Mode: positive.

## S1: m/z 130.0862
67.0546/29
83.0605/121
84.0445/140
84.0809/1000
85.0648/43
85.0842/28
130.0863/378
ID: Ion formula C6H12NO2+; adduct and structure open. Class: Carboxylic acids and derivatives. tR 14 s.
Fragment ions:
84.0445 C4H6NO+ (C2H6O lost)
84.0809 C5H10N+ (CH2O2 lost)
85.0648 C5H9O+ (CH3NO lost)
130.0863 C6H12NO2+ precursor

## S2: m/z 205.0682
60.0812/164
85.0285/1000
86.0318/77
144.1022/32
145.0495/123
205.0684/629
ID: Mannitol, OCC(O)C(O)C(O)C(O)CO or a close isomer (C6H14O6, [M+Na]+). Class: Organooxygen compounds. tR 16 s.
Chance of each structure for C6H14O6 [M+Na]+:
93% Mannitol, OCC(O)C(O)C(O)C(O)CO
7% something else
Fragment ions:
85.0285 C4H5O2+ (C2H9NaO4 lost)
145.0495 C6H9O4+ (H5NaO2 lost)
205.0684 C6H14NaO6+ precursor

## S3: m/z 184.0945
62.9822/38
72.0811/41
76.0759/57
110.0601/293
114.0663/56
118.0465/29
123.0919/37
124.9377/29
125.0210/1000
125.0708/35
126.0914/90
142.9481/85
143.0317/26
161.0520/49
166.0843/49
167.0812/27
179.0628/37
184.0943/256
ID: Ion C7H15NNaO3+, likely [M+Na]+ of C7H15NO3; structure open. tR 18 s.
Chance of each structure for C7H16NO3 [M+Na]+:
13% Carnitine, C[N+](C)(C)CC(O)CC(=O)O
87% something else
Fragment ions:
72.0811 C4H10N+ (C3H5NaO3 lost)
76.0759 C3H10NO+ (C4H5NaO2 lost)
110.0601 C6H8NO+ (CH7NaO2 lost)
125.0210 C4H6NaO3+ (C3H9N lost)
126.0914 C7H12NO+ (H3NaO2 lost)
166.0843 C7H13NNaO2+ (H2O lost)
184.0943 C7H15NNaO3+ precursor

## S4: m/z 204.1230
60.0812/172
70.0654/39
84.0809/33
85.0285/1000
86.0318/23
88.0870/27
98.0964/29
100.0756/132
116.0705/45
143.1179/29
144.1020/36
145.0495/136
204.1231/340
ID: Putatively Acetylcarnitine (C9H18NO4, [M]+): C[N+](C)(C)CC(CC(=O)O)OC(C)=O Lipid shorthand: CAR 2:0. Compound class: Lipids and lipid-like molecules / Fatty Acyls. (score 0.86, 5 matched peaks). tR 19 s.
Fragment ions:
60.0812 C3H10N+ protonated trimethylamine
85.0285 C4H5O2+ acylcarnitine marker
144.1020 C7H14NO2+ (C2H4O2 lost)
145.0495 C6H9O4+ (*CC(CC(=O)O)OC(C)=O)
204.1231 C9H18NO4+ precursor

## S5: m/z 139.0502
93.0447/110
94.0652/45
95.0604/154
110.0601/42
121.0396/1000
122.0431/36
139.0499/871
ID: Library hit: Urocanic acid; C6H6N2O2; [M+H]+; c1(C=CC(=O)O)c[nH]cn1. (Organoheterocyclic compounds / Azoles). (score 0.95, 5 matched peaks). tR 19 s.
Fragment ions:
93.0447 C5H5N2+ (CH2O2 lost)
95.0604 C5H7N2+ (CO2 lost)
121.0396 C6H5N2O+ (H2O lost)
139.0499 C6H7N2O2+ precursor

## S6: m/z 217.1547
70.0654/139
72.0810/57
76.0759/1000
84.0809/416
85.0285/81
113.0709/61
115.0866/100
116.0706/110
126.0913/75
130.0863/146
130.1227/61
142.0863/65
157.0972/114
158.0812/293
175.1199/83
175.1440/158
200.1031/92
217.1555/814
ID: Ion formula C10H21N2O3+; adduct and structure open. tR 20 s.
Fragment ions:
70.0654 C4H8N+ (C6H13NO3 lost)
72.0810 C4H10N+ (C6H11NO3 lost)
76.0759 C3H10NO+ (C7H11NO2 lost)
84.0809 C5H10N+ (C5H11NO3 lost)
85.0285 C4H5O2+ (C6H16N2O lost)
113.0709 C5H9N2O+ (C5H12O2 lost)
115.0866 C5H11N2O+ (C5H10O2 lost)
116.0706 C5H10NO2+ (C5H11NO lost)
126.0913 C7H12NO+ (C3H9NO2 lost)
130.0863 C6H12NO2+ (C4H9NO lost)
130.1227 C7H16NO+ (C3H5NO2 lost)
142.0863 C7H12NO2+ (C3H9NO lost)
157.0972 C7H13N2O2+ (C3H8O lost)
158.0812 C7H12NO3+ (C3H9N lost)
175.1440 C8H19N2O2+ (C2H2O lost)
217.1555 C10H21N2O3+ precursor

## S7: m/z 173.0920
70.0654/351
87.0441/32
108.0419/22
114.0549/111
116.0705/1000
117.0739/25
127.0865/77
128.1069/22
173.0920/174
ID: Ion formula C7H13N2O3+; adduct and structure open. Class: Carboxylic acids and derivatives. tR 20 s.
Fragment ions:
70.0654 C4H8N+ (C3H5NO3 lost)
114.0549 C5H8NO2+ (C2H5NO lost)
116.0705 C5H10NO2+ (C2H3NO lost)
127.0865 C6H11N2O+ (CH2O2 lost)
173.0920 C7H13N2O3+ precursor

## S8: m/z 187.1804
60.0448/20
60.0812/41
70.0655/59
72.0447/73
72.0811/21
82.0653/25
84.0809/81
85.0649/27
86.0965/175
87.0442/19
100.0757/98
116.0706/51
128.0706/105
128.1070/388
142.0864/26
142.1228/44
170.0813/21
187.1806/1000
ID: Ion formula C10H23N2O+; adduct and structure open. tR 21 s.
Chance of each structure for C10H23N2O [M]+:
24% 5-acetamidopentyl(trimethyl)azanium, CC(=O)NCCCCC[N+](C)(C)C
76% something else
Fragment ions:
60.0448 C2H6NO+ (C8H17N lost)
60.0812 C3H10N+ (C7H13NO lost)
70.0655 C4H8N+ (C6H15NO lost)
72.0447 C3H6NO+ (C7H17N lost)
72.0811 C4H10N+ (C6H13NO lost)
82.0653 C5H8N+ (C5H15NO lost)
84.0809 C5H10N+ (C5H13NO lost)
85.0649 C5H9O+ (C5H14N2 lost)
86.0965 C5H12N+ (C5H11NO lost)
100.0757 C5H10NO+ (C5H13N lost)
128.1070 C7H14NO+ (C3H9N lost)
142.1228 C8H16NO+ (C2H7N lost)
187.1806 C10H23N2O+ precursor

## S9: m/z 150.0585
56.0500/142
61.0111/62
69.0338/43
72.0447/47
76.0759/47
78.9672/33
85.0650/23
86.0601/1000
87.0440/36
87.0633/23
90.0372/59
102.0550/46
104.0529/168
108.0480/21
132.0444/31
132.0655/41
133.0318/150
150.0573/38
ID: Ion formula C5H12NO2S+; adduct and structure open. tR 22 s.
Fragment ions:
56.0500 C3H6N+ (C2H6O2S lost)
61.0111 C2H5S+ (C3H7NO2 lost)
69.0338 C4H5O+ (CH7NOS lost)
72.0447 C3H6NO+ (C2H6OS lost)
76.0759 C3H10NO+ (C2H2OS lost)
86.0601 C4H8NO+ (CH4OS lost)
90.0372 C3H8NS+ (C2H4O2 lost)
102.0550 C4H8NO2+ (CH4S lost)
104.0529 C4H10NS+ (CH2O2 lost)
133.0318 C5H9O2S+ (NH3 lost)
150.0573 C5H12NO2S+ precursor

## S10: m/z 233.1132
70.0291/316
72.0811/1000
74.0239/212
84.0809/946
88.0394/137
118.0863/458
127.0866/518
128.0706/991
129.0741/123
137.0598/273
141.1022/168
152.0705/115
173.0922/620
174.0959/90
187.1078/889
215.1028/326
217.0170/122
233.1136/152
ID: Ion C9H17N2O5+, likely [M+H]+ of C9H16N2O5; structure open. Class: Carboxylic acids and derivatives. tR 24 s.
Fragment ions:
70.0291 C3H4NO+ (C6H13NO4 lost)
72.0811 C4H10N+ (C5H7NO5 lost)
74.0239 C2H4NO2+ (C7H13NO3 lost)
84.0809 C5H10N+ (C4H7NO5 lost)
88.0394 C3H6NO2+ (C6H11NO3 lost)
118.0863 C5H12NO2+ (C4H5NO3 lost)
127.0866 C6H11N2O+ (C3H6O4 lost)
128.0706 C6H10NO2+ (C3H7NO3 lost)
137.0598 C8H9O2+ (CH8N2O3 lost)
141.1022 C7H13N2O+ (C2H4O4 lost)
152.0705 C8H10NO2+ (CH7NO3 lost)
173.0922 C7H13N2O3+ (C2H4O2 lost)
187.1078 C8H15N2O3+ (CH2O2 lost)
215.1028 C9H15N2O4+ (H2O lost)
233.1136 C9H17N2O5+ precursor

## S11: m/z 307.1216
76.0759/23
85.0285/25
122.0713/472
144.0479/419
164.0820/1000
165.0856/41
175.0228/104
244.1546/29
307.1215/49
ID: Ion C14H19N4O2S+, likely [M]+ of C14H19N4O2S; structure open. Class: Diazines. tR 24 s.
Chance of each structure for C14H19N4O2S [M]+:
20% CC(=O)Nc1nc(C)ncc1C[n+]1csc(CCO)c1C (in silico)
9% CC(=O)OCCc1sc[n+](Cc2cnc(C)nc2N)c1C
3% CC(=O)Nc1ccc(C[n+]2csc(CCO)c2C)c(N)n1
68% something else
Fragment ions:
122.0713 C6H8N3+ (C8H11NO2S lost)
144.0479 C6H10NOS+ (C8H9N3O lost)
164.0820 C8H10N3O+ (C6H9NOS lost)
307.1215 C14H19N4O2S+ precursor

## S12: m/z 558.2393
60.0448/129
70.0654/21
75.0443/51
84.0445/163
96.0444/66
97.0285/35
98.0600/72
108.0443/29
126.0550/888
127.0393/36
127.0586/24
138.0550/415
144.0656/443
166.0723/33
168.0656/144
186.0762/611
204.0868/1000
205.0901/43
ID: Ion formula C22H40NO15+; adduct and structure open. Class: Organooxygen compounds. tR 26 s.
Fragment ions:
60.0448 C2H6NO+
75.0443 C3H7O2+
84.0445 C4H6NO+
96.0444 C5H6NO+
98.0600 C5H8NO+
126.0550 C6H8NO2+
138.0550 C7H8NO2+
144.0656 C6H10NO3+
168.0656 C8H10NO3+
186.0762 C8H12NO4+
204.0868 C8H14NO5+

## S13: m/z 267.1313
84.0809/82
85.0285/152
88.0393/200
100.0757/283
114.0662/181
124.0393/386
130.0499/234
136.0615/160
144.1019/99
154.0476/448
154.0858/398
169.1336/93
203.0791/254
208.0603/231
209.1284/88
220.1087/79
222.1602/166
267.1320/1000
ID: Ion C11H20N2NaO4+, likely [M+Na]+ of C11H20N2O4; structure open. Class: Carboxylic acids and derivatives. tR 27 s.
Fragment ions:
84.0809 C5H10N+ (C6H10NNaO4 lost)
85.0285 C4H5O2+ (C7H15N2NaO2 lost)
88.0393 C3H6NO2+ (C8H14NNaO2 lost)
100.0757 C5H10NO+ (C6H10NNaO3 lost)
124.0393 C6H6NO2+ (C5H14NNaO2 lost)
130.0499 C5H8NO3+ (C6H12NNaO lost)
144.1019 C7H14NO2+ (C4H6NNaO2 lost)
154.0476 C5H9NNaO3+ (C6H11NO lost)
154.0858 C8H12NO2+ (C3H8NNaO2 lost)
169.1336 C9H17N2O+ (C2H3NaO3 lost)
209.1284 C11H17N2O2+ (H3NaO2 lost)
267.1320 C11H20N2NaO4+ precursor

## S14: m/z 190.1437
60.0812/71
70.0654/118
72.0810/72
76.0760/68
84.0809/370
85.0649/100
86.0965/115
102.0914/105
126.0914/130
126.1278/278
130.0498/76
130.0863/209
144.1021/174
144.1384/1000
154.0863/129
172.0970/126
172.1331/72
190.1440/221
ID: Ion C9H20NO3+, likely [M+H]+ of C9H19NO3; structure open. Class: Carboxylic acids and derivatives. tR 28 s.
Chance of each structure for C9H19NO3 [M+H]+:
14% 2-(2-hydroxypropylamino)-3-methylpentanoic acid, CCC(C)C(NCC(C)O)C(=O)O
3% 2-(2-hydroxypropylamino)-4-methylpentanoic acid, CC(C)CC(NCC(C)O)C(=O)O
83% something else
Fragment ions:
60.0812 C3H10N+ (C6H10O3 lost)
70.0654 C4H8N+ (C5H12O3 lost)
72.0810 C4H10N+ (C5H10O3 lost)
76.0760 C3H10NO+ (C6H10O2 lost)
84.0809 C5H10N+ (C4H10O3 lost)
85.0649 C5H9O+ (C4H11NO2 lost)
86.0965 C5H12N+ (C4H8O3 lost)
102.0914 C5H12NO+ (C4H8O2 lost)
126.0914 C7H12NO+ (C2H8O2 lost)
126.1278 C8H16N+ (CH2O2 + H2O lost)
130.0863 C6H12NO2+ (C3H8O lost)
144.1021 C7H14NO2+ (C2H6O lost)
144.1384 C8H18NO+ (CH2O2 lost)
172.1331 C9H18NO2+ (H2O lost)
190.1440 C9H20NO3+ precursor

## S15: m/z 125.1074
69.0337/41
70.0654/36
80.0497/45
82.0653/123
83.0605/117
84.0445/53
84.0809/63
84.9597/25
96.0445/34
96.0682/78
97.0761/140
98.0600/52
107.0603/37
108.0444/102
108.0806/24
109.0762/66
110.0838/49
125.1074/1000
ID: Ion formula C7H13N2+; adduct and structure open. tR 28 s.
Fragment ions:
70.0654 C4H8N+ (C3H5N lost)
80.0497 C5H6N+ (C2H7N lost)
82.0653 C5H8N+ (C2H5N lost)
83.0605 C4H7N2+ (C3H6 lost)
84.0809 C5H10N+ (C2H3N lost)
97.0761 C5H9N2+ (C2H4 lost)
108.0806 C7H10N+ (NH3 lost)
109.0762 C6H9N2+ (CH4 lost)
125.1074 C7H13N2+ precursor

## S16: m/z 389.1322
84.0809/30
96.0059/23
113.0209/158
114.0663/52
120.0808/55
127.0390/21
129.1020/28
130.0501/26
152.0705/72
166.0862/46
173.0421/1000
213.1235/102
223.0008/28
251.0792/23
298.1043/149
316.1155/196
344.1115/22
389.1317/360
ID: Ion C17H22N2NaO7+, likely [M+Na]+ of C17H22N2O7; structure open. tR 29 s.
Chance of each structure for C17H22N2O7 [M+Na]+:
49% O=C(O)C1Cc2c([nH]c3ccccc23)C(C(O)C(O)C(O)C(O)CO)N1
15% Tryptophan 2-C-mannoside, NC(Cc1c(C2OC(CO)C(O)C(O)C2O)[nH]c2ccccc12)C(=O)O
4% CCC(O)C(O)(O)C(O)(O)C1NC(C(=O)O)Cc2c1[nH]c1ccccc21
32% something else
Fragment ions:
113.0209 C3H6NaO3+
120.0808 C8H10N+
152.0705 C8H10NO2+
166.0862 C9H12NO2+
173.0421 C5H10NaO5+
213.1235 C10H17N2O3+ (C7H5NaO4 lost)
298.1043 C15H17NNaO4+ (C2H5NO3 lost)
316.1155 C15H19NNaO5+ (C2H3NO2 lost)
389.1317 C17H22N2NaO7+ precursor

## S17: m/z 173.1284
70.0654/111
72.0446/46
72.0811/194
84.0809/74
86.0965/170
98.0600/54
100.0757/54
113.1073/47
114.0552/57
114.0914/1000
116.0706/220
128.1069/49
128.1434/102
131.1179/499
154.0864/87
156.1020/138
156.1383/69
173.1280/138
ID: Ion formula C8H17N2O2+; adduct and structure open. Class: Carboxylic acids and derivatives. tR 29 s.
Fragment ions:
70.0654 C4H8N+ (C4H9NO2 lost)
72.0446 C3H6NO+ (C5H11NO lost)
72.0811 C4H10N+ (C4H7NO2 lost)
84.0809 C5H10N+ (C3H7NO2 lost)
86.0965 C5H12N+ (C3H5NO2 lost)
98.0600 C5H8NO+ (C3H9NO lost)
100.0757 C5H10NO+ (C3H7NO lost)
113.1073 C6H13N2+ (C2H4O2 lost)
114.0552 C5H8NO2+ (C3H9N lost)
114.0914 C6H12NO+ (C2H5NO lost)
116.0706 C5H10NO2+ (C3H7N lost)
128.1069 C7H14NO+ (CH3NO lost)
131.1179 C6H15N2O+ (C2H2O lost)
156.1020 C8H14NO2+ (NH3 lost)
173.1280 C8H17N2O2+ precursor

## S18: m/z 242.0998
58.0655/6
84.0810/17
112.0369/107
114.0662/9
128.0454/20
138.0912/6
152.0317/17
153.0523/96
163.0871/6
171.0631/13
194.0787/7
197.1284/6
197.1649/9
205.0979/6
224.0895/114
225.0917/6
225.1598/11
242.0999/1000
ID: Level 2: pantothenic acid | C9H17NO5 | [M+Na]+ | CC(C)(CO)C(O)C(=O)NCCC(=O)O Stereochemistry is not determined. Compound class: Organic oxygen compounds > Organooxygen compounds. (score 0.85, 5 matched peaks). tR 32 s.
Fragment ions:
112.0369 C3H7NNaO2+ (C6H10O3 lost)
153.0523 C6H10NaO3+ (C3H7NO2 lost)
171.0631 C6H12NaO4+ (C3H5NO lost)
194.0787 C8H13NNaO3+ (CH4O2 lost)
224.0895 C9H15NNaO4+ (H2O lost)
242.0999 C9H17NNaO5+ precursor

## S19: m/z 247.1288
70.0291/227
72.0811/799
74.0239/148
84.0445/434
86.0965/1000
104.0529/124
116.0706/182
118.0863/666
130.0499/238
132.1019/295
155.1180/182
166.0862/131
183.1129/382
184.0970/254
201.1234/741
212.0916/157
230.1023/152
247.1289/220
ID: Ion formula C10H19N2O5+; adduct and structure open. Class: Carboxylic acids and derivatives. tR 32 s.
Fragment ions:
70.0291 C3H4NO+ (C7H15NO4 lost)
72.0811 C4H10N+ (C6H9NO5 lost)
74.0239 C2H4NO2+ (C8H15NO3 lost)
84.0445 C4H6NO+ (C6H13NO4 lost)
86.0965 C5H12N+ (C5H7NO5 lost)
116.0706 C5H10NO2+ (C5H9NO3 lost)
118.0863 C5H12NO2+ (C5H7NO3 lost)
130.0499 C5H8NO3+ (C5H11NO2 lost)
132.1019 C6H14NO2+ (C4H5NO3 lost)
155.1180 C8H15N2O+ (C2H4O4 lost)
166.0862 C9H12NO2+ (CH7NO3 lost)
183.1129 C9H15N2O2+ (CH2O2 + H2O lost)
184.0970 C9H14NO3+ (CH5NO2 lost)
201.1234 C9H17N2O3+ (CH2O2 lost)
212.0916 C10H14NO4+ (H2O + NH3 lost)
230.1023 C10H16NO5+ (NH3 lost)
247.1289 C10H19N2O5+ precursor

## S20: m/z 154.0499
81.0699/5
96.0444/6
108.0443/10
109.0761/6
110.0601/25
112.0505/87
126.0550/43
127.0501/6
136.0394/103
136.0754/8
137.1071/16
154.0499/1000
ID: Ion C7H8NO3+, likely [M+H]+ of C7H7NO3; structure open. tR 33 s.
Chance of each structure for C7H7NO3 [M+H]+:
30% 5-Aminosalicylic acid, Nc1ccc(O)c(C(=O)O)c1
4% 3-amino-4-hydroxybenzoic acid, Nc1cc(C(=O)O)ccc1O
66% something else
Fragment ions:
96.0444 C5H6NO+ (C2H2O2 lost)
108.0443 C6H6NO+ (CH2O2 lost)
110.0601 C6H8NO+ (CO2 lost)
126.0550 C6H8NO2+ (CO lost)
136.0394 C7H6NO2+ (H2O lost)
154.0499 C7H8NO3+ precursor

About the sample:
Organism or sample type: Homo sapiens
Acquired on: Q Exactive
Study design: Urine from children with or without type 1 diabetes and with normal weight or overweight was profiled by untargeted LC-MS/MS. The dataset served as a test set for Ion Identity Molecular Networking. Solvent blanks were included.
Material: urine
Method: C18 RP-UHPLC, positive mode, Q Exactive
Data set: IIN - Seed Urine Data
